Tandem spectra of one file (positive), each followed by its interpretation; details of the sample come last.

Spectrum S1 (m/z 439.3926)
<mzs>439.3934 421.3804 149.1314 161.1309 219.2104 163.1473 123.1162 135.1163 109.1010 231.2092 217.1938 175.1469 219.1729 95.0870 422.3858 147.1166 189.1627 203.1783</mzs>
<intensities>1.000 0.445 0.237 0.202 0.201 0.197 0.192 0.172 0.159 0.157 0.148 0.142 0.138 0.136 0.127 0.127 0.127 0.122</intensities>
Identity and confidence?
The ion is C31H51O+. Class: Prenol lipids. (p = 1.00). Retention 826 s.
Fragment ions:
95.0870 C7H11+
109.1010 C8H13+
123.1162 C9H15+
135.1163 C10H15+
147.1166 C11H15+
149.1314 C11H17+
161.1309 C12H17+
163.1473 C12H19+
175.1469 C13H19+
189.1627 C14H21+
203.1783 C15H23+
217.1938 C16H25+
219.1729 C15H23O+
219.2104 C16H27+
231.2092 C17H27+
421.3804 C31H49+ (loss of H2O)
439.3934 precursor

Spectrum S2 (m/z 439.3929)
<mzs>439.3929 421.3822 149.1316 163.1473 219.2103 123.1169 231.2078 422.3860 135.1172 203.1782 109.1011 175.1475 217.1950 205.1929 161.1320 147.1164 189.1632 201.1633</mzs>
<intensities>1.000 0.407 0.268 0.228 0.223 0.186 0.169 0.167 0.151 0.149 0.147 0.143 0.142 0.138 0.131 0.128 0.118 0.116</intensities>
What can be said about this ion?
The ion is C31H51O+. Class: Prenol lipids. (p = 1.00). Retention 827 s.
Fragment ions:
109.1011 C8H13+
123.1169 C9H15+
135.1172 C10H15+
147.1164 C11H15+
149.1316 C11H17+
161.1320 C12H17+
163.1473 C12H19+
175.1475 C13H19+
189.1632 C14H21+
201.1633 C15H21+
203.1782 C15H23+
205.1929 C15H25+
217.1950 C16H25+
219.2103 C16H27+
231.2078 C17H27+
421.3822 C31H49+ (loss of H2O)
439.3929 precursor

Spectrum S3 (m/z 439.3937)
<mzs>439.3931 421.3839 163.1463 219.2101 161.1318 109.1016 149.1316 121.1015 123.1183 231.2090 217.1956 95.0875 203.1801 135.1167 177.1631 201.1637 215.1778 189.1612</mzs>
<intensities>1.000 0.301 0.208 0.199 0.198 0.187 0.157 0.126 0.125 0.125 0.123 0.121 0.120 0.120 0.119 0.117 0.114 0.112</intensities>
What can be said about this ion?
The ion is C31H51O+. Class: Prenol lipids. (p = 1.00). Retention 828 s.
Fragment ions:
109.1016 C8H13+
121.1015 C9H13+
123.1183 C9H15+
135.1167 C10H15+
149.1316 C11H17+
161.1318 C12H17+
163.1463 C12H19+
177.1631 C13H21+
189.1612 C14H21+
201.1637 C15H21+
203.1801 C15H23+
215.1778 C16H23+
217.1956 C16H25+
219.2101 C16H27+
231.2090 C17H27+
421.3839 C31H49+ (loss of H2O)
439.3931 precursor

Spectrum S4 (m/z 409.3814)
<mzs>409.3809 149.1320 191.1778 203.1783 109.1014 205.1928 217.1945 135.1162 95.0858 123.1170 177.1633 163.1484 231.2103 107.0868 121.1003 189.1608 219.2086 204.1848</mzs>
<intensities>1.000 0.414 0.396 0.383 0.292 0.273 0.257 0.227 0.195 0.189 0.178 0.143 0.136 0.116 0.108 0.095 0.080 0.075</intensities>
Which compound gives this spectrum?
The ion is C30H49+. (p = 1.00). Retention 831 s.
Fragment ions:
95.0858 C7H11+
107.0868 C8H11+
109.1014 C8H13+
121.1003 C9H13+
123.1170 C9H15+
135.1162 C10H15+
149.1320 C11H17+
163.1484 C12H19+
177.1633 C13H21+
191.1778 C14H23+
203.1783 C15H23+
205.1928 C15H25+
217.1945 C16H25+ (loss of C14H24)
219.2086 C16H27+ (loss of C14H22)
231.2103 C17H27+ (loss of C13H22)
409.3809 precursor

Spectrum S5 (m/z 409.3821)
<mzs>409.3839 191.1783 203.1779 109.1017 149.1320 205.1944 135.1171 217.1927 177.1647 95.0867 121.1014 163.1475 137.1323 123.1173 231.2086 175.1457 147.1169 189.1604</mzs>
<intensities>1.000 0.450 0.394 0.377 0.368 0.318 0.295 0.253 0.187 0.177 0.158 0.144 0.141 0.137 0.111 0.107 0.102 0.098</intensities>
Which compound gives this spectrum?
The ion is C30H49+. (p = 1.00). Retention 839 s.
Fragment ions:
95.0867 C7H11+
109.1017 C8H13+
121.1014 C9H13+
123.1173 C9H15+
135.1171 C10H15+
137.1323 C10H17+
147.1169 C11H15+
149.1320 C11H17+
163.1475 C12H19+
177.1647 C13H21+
191.1783 C14H23+
203.1779 C15H23+
205.1944 C15H25+
217.1927 C16H25+ (loss of C14H24)
231.2086 C17H27+ (loss of C13H22)
409.3839 precursor

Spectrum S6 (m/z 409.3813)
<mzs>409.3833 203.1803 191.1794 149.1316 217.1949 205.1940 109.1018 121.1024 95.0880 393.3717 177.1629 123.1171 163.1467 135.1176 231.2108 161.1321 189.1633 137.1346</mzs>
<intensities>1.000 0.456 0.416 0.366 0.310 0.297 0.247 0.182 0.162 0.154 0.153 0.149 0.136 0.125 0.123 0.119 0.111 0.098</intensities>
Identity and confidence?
The ion is C30H49+. (p = 1.00). Retention 841 s.
Fragment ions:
109.1018 C8H13+
121.1024 C9H13+
123.1171 C9H15+
135.1176 C10H15+
149.1316 C11H17+
161.1321 C12H17+
163.1467 C12H19+
177.1629 C13H21+
189.1633 C14H21+
191.1794 C14H23+
203.1803 C15H23+
205.1940 C15H25+
217.1949 C16H25+ (loss of C14H24)
231.2108 C17H27+ (loss of C13H22)
409.3833 precursor

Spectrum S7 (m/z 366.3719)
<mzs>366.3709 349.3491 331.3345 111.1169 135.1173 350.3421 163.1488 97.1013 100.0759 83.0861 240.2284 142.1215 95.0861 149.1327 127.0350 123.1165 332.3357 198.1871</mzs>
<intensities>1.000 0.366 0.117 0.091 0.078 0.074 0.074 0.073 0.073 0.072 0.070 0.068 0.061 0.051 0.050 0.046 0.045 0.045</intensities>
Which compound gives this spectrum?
The ion is C24H48NO+. Class: Fatty Acyls. (p = 1.00). Retention 845 s.
Fragment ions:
83.0861 C6H11+
95.0861 C7H11+
97.1013 C7H13+
100.0759 C5H10NO+
111.1169 C8H15+
123.1165 C9H15+
135.1173 C10H15+
142.1215 C8H16NO+
149.1327 C11H17+
163.1488 C12H19+
198.1871 C12H24NO+ (loss of C12H24)
331.3345 C24H43+ (loss of H2O + NH3)
349.3491 C24H45O+ (loss of NH3)
350.3421 C23H44NO+ (loss of CH4)
366.3709 precursor

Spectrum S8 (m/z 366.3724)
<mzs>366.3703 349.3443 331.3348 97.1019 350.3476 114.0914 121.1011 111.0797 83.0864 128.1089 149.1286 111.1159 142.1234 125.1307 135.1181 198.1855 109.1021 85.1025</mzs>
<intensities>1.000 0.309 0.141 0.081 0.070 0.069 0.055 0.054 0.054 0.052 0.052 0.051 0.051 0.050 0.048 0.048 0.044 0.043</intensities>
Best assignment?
The ion is C24H48NO+. (p = 1.00). Retention 848 s.
Fragment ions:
83.0864 C6H11+
85.1025 C6H13+
97.1019 C7H13+
109.1021 C8H13+
111.0797 C7H11O+
111.1159 C8H15+
114.0914 C6H12NO+
121.1011 C9H13+
125.1307 C9H17+
135.1181 C10H15+
142.1234 C8H16NO+
198.1855 C12H24NO+ (loss of C12H24)
331.3348 C24H43+ (loss of H2O + NH3)
349.3443 C24H45O+ (loss of NH3)
366.3703 precursor

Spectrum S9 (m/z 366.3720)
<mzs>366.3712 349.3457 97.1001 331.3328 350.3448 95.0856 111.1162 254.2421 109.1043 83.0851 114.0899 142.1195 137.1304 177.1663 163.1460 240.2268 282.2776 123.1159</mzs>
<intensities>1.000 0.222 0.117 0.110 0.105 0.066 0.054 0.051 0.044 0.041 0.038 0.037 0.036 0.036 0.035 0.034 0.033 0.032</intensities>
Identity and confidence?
Likely formula C24H47NO ([M+H]+, ion C24H48NO+). Class: Fatty Acyls. (p = 0.93). Retention 849 s.
Fragment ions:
83.0851 C6H11+
95.0856 C7H11+
97.1001 C7H13+
111.1162 C8H15+
114.0899 C6H12NO+
123.1159 C9H15+
137.1304 C10H17+
163.1460 C12H19+
282.2776 C18H36NO+ (loss of C6H12)
331.3328 C24H43+ (loss of H2O + NH3)
349.3457 C24H45O+ (loss of NH3)
350.3448 C23H44NO+ (loss of CH4)
366.3712 precursor

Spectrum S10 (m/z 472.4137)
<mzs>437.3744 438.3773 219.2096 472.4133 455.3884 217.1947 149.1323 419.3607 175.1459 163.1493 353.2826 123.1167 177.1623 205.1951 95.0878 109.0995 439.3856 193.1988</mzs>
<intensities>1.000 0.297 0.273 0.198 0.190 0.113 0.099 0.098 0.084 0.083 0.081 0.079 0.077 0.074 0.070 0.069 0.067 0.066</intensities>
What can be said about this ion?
Likely formula C31H50O2 ([M+NH4]+, ion C31H54NO2+). Class: Steroids and steroid derivatives. (p = 0.97). Retention 855 s.
Fragment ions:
109.0995 C8H13+
123.1167 C9H15+
149.1323 C11H17+
163.1493 C12H19+
175.1459 C13H19+
177.1623 C13H21+
205.1951 C15H25+
217.1947 C16H25+
219.2096 C16H27+
437.3744 C31H49O+ (loss of H2O + NH3)
455.3884 C31H51O2+ (loss of NH3)
472.4133 precursor

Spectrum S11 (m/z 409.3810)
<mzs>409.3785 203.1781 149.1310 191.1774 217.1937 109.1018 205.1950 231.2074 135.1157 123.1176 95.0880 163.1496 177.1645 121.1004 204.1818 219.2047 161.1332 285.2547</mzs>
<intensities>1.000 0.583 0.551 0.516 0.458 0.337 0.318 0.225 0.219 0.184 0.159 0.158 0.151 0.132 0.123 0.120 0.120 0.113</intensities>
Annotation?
The ion is C30H49+. (p = 1.00). Retention 856 s.
Fragment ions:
109.1018 C8H13+
121.1004 C9H13+
123.1176 C9H15+
135.1157 C10H15+
149.1310 C11H17+
161.1332 C12H17+
163.1496 C12H19+
177.1645 C13H21+
191.1774 C14H23+
203.1781 C15H23+
205.1950 C15H25+
217.1937 C16H25+ (loss of C14H24)
285.2547 C21H33+ (loss of C9H16)
409.3785 precursor

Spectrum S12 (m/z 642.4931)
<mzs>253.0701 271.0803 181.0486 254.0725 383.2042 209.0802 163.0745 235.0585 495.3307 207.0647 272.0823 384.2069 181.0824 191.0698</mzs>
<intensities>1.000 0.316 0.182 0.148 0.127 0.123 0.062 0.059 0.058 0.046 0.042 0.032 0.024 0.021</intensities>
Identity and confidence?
Likely formula C36H64O8 ([M+NH4]+, ion C36H68NO8+). (p = 0.95). Retention 884 s.
Fragment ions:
163.0745 C10H11O2+
181.0486 C9H9O4+
207.0647 C11H11O4+
209.0802 C11H13O4+
235.0585 C12H11O5+
253.0701 C12H13O6+
271.0803 C12H15O7+

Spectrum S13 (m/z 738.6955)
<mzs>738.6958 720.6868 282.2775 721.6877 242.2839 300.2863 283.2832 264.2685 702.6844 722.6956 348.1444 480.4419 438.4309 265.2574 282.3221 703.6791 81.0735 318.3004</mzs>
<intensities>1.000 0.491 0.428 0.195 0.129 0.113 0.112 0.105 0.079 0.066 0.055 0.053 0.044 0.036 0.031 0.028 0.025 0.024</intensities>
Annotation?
Likely formula C46H91NO5 ([M+H]+, ion C46H92NO5+). Class: Sphingolipids. (p = 0.90). Retention 888 s.
Fragment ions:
242.2839 C16H36N+
264.2685 C18H34N+
282.2775 C18H36NO+
300.2863 C18H38NO2+
318.3004 C18H40NO3+
438.4309 C28H56NO2+
480.4419 C30H58NO3+
720.6868 C46H90NO4+ (loss of H2O)
738.6958 precursor

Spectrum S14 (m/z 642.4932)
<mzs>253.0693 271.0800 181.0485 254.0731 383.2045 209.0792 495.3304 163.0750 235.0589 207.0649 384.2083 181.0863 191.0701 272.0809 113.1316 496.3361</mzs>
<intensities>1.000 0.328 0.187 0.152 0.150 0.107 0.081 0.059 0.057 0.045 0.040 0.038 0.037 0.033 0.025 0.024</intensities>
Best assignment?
Likely formula C36H64O8 ([M+NH4]+, ion C36H68NO8+). (p = 0.95). Retention 899 s.
Fragment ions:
163.0750 C10H11O2+
181.0485 C9H9O4+
207.0649 C11H11O4+
209.0792 C11H13O4+
235.0589 C12H11O5+
253.0693 C12H13O6+
271.0800 C12H15O7+

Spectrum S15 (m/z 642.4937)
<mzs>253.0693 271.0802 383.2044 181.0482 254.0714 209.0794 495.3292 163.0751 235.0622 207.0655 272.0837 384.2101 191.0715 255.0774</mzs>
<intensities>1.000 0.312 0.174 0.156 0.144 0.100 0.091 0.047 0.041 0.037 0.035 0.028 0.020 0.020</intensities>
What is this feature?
Likely formula C36H64O8 ([M+NH4]+, ion C36H68NO8+). (p = 0.95). Retention 899 s.
Fragment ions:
163.0751 C10H11O2+
181.0482 C9H9O4+
209.0794 C11H13O4+
253.0693 C12H13O6+
271.0802 C12H15O7+

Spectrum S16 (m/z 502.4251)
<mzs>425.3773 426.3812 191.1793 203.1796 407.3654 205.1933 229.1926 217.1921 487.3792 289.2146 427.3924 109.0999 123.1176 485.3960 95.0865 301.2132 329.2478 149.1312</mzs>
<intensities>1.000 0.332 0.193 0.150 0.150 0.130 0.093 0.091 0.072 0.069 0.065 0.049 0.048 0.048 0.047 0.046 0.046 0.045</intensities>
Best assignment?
Likely formula C32H52O3 ([M+NH4]+, ion C32H56NO3+). Class: Prenol lipids. (p = 0.96). Retention 900 s.
Fragment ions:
95.0865 C7H11+
109.0999 C8H13+
123.1176 C9H15+
149.1312 C11H17+
191.1793 C14H23+
203.1796 C15H23+
205.1933 C15H25+
217.1921 C16H25+
229.1926 C17H25+
289.2146 C19H29O2+
301.2132 C20H29O2+
329.2478 C22H33O2+ (loss of C10H23NO)
407.3654 C30H47+ (loss of C2H9NO3)
425.3773 C30H49O+ (loss of C2H7NO2)
427.3924 C30H51O+ (loss of C2H5NO2)
485.3960 C32H53O3+ (loss of NH3)

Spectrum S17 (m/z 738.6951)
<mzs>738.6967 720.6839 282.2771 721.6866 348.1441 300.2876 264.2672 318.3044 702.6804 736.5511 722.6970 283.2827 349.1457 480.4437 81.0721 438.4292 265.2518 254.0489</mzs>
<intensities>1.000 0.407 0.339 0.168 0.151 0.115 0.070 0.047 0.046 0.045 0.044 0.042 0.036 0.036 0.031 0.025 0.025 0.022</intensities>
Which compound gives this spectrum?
Likely formula C46H91NO5 ([M+H]+, ion C46H92NO5+). Class: Sphingolipids. (p = 0.91). Retention 902 s.
Fragment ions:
264.2672 C18H34N+
265.2518 C18H33O+
282.2771 C18H36NO+
300.2876 C18H38NO2+
438.4292 C28H56NO2+
480.4437 C30H58NO3+
702.6804 C46H88NO3+ (loss of 2 H2O)
720.6839 C46H90NO4+ (loss of H2O)
738.6967 precursor

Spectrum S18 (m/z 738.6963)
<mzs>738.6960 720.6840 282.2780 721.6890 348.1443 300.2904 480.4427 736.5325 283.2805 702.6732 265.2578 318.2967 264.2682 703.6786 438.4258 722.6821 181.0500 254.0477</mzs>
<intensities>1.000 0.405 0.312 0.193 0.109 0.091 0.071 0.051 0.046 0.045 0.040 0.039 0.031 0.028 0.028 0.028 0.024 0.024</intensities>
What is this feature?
Likely formula C46H91NO5 ([M+H]+, ion C46H92NO5+). Class: Sphingolipids. (p = 0.91). Retention 903 s.
Fragment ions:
264.2682 C18H34N+
282.2780 C18H36NO+
300.2904 C18H38NO2+
318.2967 C18H40NO3+
438.4258 C28H56NO2+
480.4427 C30H58NO3+
702.6732 C46H88NO3+ (loss of 2 H2O)
720.6840 C46H90NO4+ (loss of H2O)
738.6960 precursor

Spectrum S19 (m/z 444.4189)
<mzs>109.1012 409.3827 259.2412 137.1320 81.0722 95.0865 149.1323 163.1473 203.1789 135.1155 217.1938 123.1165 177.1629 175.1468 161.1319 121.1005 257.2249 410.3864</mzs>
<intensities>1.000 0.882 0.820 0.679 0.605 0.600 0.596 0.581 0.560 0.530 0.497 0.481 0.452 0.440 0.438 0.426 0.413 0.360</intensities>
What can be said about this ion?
Likely formula C30H50O ([M+NH4]+, ion C30H54NO+). (p = 0.95). Retention 904 s.
Ranked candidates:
2,3-Oxidosqualene, CC(C)=CCCC(C)=CCCC(C)=CCCC=C(C)CCC=C(C)CCC1OC1(C)C as [M+NH4]+: 0.18
C=CC(C)(O)CCC=C(C)CCC=C(C)CCC=C(C)CCC=C(C)CCC=C(C)C as [M+NH4]+: 0.04
12-hydroxysqualene, CC(C)=CCCC(C)=CCCC(C)=CCC(O)C=C(C)CCC=C(C)CCC=C(C)C as [M+NH4]+: 0.03
CC(C)=CCCC(C)(O)C1CCC2(C)C1CCC1C3(C)CCC(N)C(C)(C)C3CCC12C as [M+H]+: 0.03
other: 0.72
Fragment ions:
95.0865 C7H11+
109.1012 C8H13+
121.1005 C9H13+
123.1165 C9H15+
135.1155 C10H15+
137.1320 C10H17+
149.1323 C11H17+
161.1319 C12H17+
163.1473 C12H19+
175.1468 C13H19+
177.1629 C13H21+
203.1789 C15H23+
217.1938 C16H25+
257.2249 C19H29+ (loss of C11H25NO)
259.2412 C19H31+ (loss of C11H23NO)
409.3827 C30H49+ (loss of H2O + NH3)

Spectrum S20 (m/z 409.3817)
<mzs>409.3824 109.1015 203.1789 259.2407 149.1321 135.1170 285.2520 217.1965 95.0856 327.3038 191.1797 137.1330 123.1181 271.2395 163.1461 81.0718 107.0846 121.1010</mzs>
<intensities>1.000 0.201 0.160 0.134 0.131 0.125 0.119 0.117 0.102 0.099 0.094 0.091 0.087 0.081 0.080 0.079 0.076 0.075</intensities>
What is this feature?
The ion is C30H49+. (p = 1.00). Retention 904 s.
Fragment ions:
95.0856 C7H11+
107.0846 C8H11+
109.1015 C8H13+
121.1010 C9H13+
123.1181 C9H15+
135.1170 C10H15+
137.1330 C10H17+
149.1321 C11H17+
163.1461 C12H19+
191.1797 C14H23+
203.1789 C15H23+
217.1965 C16H25+ (loss of C14H24)
259.2407 C19H31+ (loss of C11H18)
271.2395 C20H31+ (loss of C10H18)
327.3038 C24H39+ (loss of C6H10)
409.3824 precursor

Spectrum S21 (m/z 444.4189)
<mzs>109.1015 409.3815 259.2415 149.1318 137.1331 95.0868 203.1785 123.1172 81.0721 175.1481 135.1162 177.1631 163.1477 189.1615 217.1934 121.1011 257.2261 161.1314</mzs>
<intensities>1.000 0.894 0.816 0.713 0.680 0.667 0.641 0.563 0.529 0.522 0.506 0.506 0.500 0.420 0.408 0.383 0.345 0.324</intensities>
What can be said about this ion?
Likely formula C30H50O ([M+NH4]+, ion C30H54NO+). (p = 0.95). Retention 906 s.
Ranked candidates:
2,3-Oxidosqualene, CC(C)=CCCC(C)=CCCC(C)=CCCC=C(C)CCC=C(C)CCC1OC1(C)C as [M+NH4]+: 0.18
C=CC(C)(O)CCC=C(C)CCC=C(C)CCC=C(C)CCC=C(C)CCC=C(C)C as [M+NH4]+: 0.04
12-hydroxysqualene, CC(C)=CCCC(C)=CCCC(C)=CCC(O)C=C(C)CCC=C(C)CCC=C(C)C as [M+NH4]+: 0.03
CC(C)=CCCC(C)(O)C1CCC2(C)C1CCC1C3(C)CCC(N)C(C)(C)C3CCC12C as [M+H]+: 0.03
other: 0.72
Fragment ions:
95.0868 C7H11+
109.1015 C8H13+
121.1011 C9H13+
123.1172 C9H15+
135.1162 C10H15+
137.1331 C10H17+
149.1318 C11H17+
161.1314 C12H17+
163.1477 C12H19+
175.1481 C13H19+
177.1631 C13H21+
189.1615 C14H21+
203.1785 C15H23+
217.1934 C16H25+
257.2261 C19H29+ (loss of C11H25NO)
259.2415 C19H31+ (loss of C11H23NO)
409.3815 C30H49+ (loss of H2O + NH3)

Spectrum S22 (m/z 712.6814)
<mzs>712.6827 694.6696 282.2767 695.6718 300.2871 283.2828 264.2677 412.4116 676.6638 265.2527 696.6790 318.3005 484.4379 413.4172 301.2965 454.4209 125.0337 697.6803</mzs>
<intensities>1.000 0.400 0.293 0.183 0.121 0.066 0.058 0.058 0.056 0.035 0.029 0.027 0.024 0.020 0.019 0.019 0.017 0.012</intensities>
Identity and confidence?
Likely formula C44H89NO5 ([M+H]+, ion C44H90NO5+). (p = 0.93). Retention 920 s.
Fragment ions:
264.2677 C18H34N+
265.2527 C18H33O+
282.2767 C18H36NO+
300.2871 C18H38NO2+
318.3005 C18H40NO3+
412.4116 C26H54NO2+
454.4209 C28H56NO3+
484.4379 C29H58NO4+
676.6638 C44H86NO3+ (loss of 2 H2O)
694.6696 C44H88NO4+ (loss of H2O)
712.6827 precursor

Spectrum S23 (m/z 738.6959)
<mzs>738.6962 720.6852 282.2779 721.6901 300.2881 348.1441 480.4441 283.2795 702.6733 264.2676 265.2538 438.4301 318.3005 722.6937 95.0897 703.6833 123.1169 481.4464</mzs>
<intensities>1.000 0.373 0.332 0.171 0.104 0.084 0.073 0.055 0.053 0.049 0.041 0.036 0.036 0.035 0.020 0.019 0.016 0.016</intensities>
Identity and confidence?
Likely formula C46H91NO5 ([M+H]+, ion C46H92NO5+). Class: Sphingolipids. (p = 0.92). Retention 921 s.
Fragment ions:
123.1169 C9H15+
264.2676 C18H34N+
265.2538 C18H33O+
282.2779 C18H36NO+
300.2881 C18H38NO2+
318.3005 C18H40NO3+
438.4301 C28H56NO2+
480.4441 C30H58NO3+
702.6733 C46H88NO3+ (loss of 2 H2O)
720.6852 C46H90NO4+ (loss of H2O)
738.6962 precursor

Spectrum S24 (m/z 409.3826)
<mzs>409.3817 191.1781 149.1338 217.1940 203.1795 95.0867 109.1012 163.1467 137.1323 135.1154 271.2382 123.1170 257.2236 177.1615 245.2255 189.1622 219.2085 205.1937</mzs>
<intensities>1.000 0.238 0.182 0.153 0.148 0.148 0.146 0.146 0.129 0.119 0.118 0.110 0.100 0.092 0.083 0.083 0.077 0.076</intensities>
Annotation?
The ion is C30H49+. (p = 1.00). Retention 922 s.
Fragment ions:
95.0867 C7H11+
109.1012 C8H13+
123.1170 C9H15+
135.1154 C10H15+
137.1323 C10H17+
149.1338 C11H17+
163.1467 C12H19+
177.1615 C13H21+
189.1622 C14H21+
191.1781 C14H23+
203.1795 C15H23+
205.1937 C15H25+
217.1940 C16H25+ (loss of C14H24)
219.2085 C16H27+ (loss of C14H22)
245.2255 C18H29+ (loss of C12H20)
257.2236 C19H29+ (loss of C11H20)
409.3817 precursor

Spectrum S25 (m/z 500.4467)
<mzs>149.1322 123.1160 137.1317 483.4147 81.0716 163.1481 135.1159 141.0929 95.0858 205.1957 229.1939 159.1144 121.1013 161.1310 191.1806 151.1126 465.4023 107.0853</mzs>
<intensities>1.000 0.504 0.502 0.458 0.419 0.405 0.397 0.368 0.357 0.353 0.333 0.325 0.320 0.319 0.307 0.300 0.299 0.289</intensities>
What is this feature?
The ion is C33H58NO2+. (p = 0.93). Retention 923 s.
Fragment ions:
81.0716 C6H9+
95.0858 C7H11+
107.0853 C8H11+
121.1013 C9H13+
123.1160 C9H15+
135.1159 C10H15+
137.1317 C10H17+
149.1322 C11H17+
151.1126 C10H15O+
161.1310 C12H17+
163.1481 C12H19+
191.1806 C14H23+
205.1957 C15H25+
229.1939 C17H25+
483.4147 C33H55O2+ (loss of NH3)

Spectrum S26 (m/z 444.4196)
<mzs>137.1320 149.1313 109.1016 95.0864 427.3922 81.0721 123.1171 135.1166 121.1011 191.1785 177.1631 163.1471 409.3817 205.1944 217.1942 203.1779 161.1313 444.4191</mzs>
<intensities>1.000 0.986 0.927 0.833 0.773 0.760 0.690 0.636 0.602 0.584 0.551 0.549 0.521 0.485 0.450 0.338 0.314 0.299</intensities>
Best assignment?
The ion is C30H54NO+. (p = 1.00). Retention 925 s.
Ranked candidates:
2,3-Oxidosqualene, CC(C)=CCCC(C)=CCCC(C)=CCCC=C(C)CCC=C(C)CCC1OC1(C)C as [M+NH4]+: 0.26
CC(C)=CCCC(C)(O)C1CCC2(C)C1CCC1C3(C)CCC(N)C(C)(C)C3CCC12C as [M+H]+: 0.04
other: 0.70
Fragment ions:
95.0864 C7H11+
109.1016 C8H13+
121.1011 C9H13+
123.1171 C9H15+
135.1166 C10H15+
137.1320 C10H17+
149.1313 C11H17+
161.1313 C12H17+
163.1471 C12H19+
177.1631 C13H21+
191.1785 C14H23+
203.1779 C15H23+
205.1944 C15H25+
217.1942 C16H25+
409.3817 C30H49+ (loss of H2O + NH3)
427.3922 C30H51O+ (loss of NH3)
444.4191 precursor

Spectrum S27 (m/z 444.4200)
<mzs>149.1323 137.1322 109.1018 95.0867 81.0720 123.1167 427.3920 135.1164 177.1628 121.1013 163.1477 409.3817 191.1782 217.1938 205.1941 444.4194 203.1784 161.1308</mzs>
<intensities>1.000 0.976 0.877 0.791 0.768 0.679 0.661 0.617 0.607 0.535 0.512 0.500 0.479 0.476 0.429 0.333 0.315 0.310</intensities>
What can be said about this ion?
The ion is C30H54NO+. Class: Prenol lipids. (p = 1.00). Retention 926 s.
Ranked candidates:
2,3-Oxidosqualene, CC(C)=CCCC(C)=CCCC(C)=CCCC=C(C)CCC=C(C)CCC1OC1(C)C as [M+NH4]+: 0.26
CC(C)=CCCC(C)(O)C1CCC2(C)C1CCC1C3(C)CCC(N)C(C)(C)C3CCC12C as [M+H]+: 0.04
other: 0.70
Fragment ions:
95.0867 C7H11+
109.1018 C8H13+
121.1013 C9H13+
123.1167 C9H15+
135.1164 C10H15+
137.1322 C10H17+
149.1323 C11H17+
161.1308 C12H17+
163.1477 C12H19+
177.1628 C13H21+
191.1782 C14H23+
203.1784 C15H23+
205.1941 C15H25+
217.1938 C16H25+
409.3817 C30H49+ (loss of H2O + NH3)
427.3920 C30H51O+ (loss of NH3)
444.4194 precursor

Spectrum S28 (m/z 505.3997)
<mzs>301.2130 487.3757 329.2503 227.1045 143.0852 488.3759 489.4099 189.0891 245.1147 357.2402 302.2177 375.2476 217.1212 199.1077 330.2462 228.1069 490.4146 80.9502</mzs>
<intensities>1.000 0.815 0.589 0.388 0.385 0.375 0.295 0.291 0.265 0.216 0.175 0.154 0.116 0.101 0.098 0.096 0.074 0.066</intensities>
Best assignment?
The ion is C33H54NaO2+. This ion alone may not settle the call. (p = 0.91). Retention 927 s.
Fragment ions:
143.0852 C11H11+
199.1077 C12H16NaO+
329.2503 C22H33O2+ (loss of C11H21Na)

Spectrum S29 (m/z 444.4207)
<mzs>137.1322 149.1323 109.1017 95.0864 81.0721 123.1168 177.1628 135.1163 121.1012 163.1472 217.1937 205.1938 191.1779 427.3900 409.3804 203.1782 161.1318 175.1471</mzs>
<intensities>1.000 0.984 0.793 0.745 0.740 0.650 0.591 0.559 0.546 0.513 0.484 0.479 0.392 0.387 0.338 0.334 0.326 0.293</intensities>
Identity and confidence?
The ion is C30H54NO+. Class: Prenol lipids. (p = 1.00). Retention 927 s.
Ranked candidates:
2,3-Oxidosqualene, CC(C)=CCCC(C)=CCCC(C)=CCCC=C(C)CCC=C(C)CCC1OC1(C)C as [M+NH4]+: 0.26
CC(C)=CCCC(C)(O)C1CCC2(C)C1CCC1C3(C)CCC(N)C(C)(C)C3CCC12C as [M+H]+: 0.04
other: 0.70
Fragment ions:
95.0864 C7H11+
109.1017 C8H13+
121.1012 C9H13+
123.1168 C9H15+
135.1163 C10H15+
137.1322 C10H17+
149.1323 C11H17+
161.1318 C12H17+
163.1472 C12H19+
175.1471 C13H19+
177.1628 C13H21+
191.1779 C14H23+
203.1782 C15H23+
205.1938 C15H25+
217.1937 C16H25+
409.3804 C30H49+ (loss of H2O + NH3)
427.3900 C30H51O+ (loss of NH3)

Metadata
Species: Euphorbia segetalis
MS platform: Maxis II q-TOF
Preparation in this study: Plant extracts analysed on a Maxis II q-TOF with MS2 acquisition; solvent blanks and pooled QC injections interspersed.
This injection: material: stem
Study: Various plant parts
Keywords: Euphorbia, LC-MS
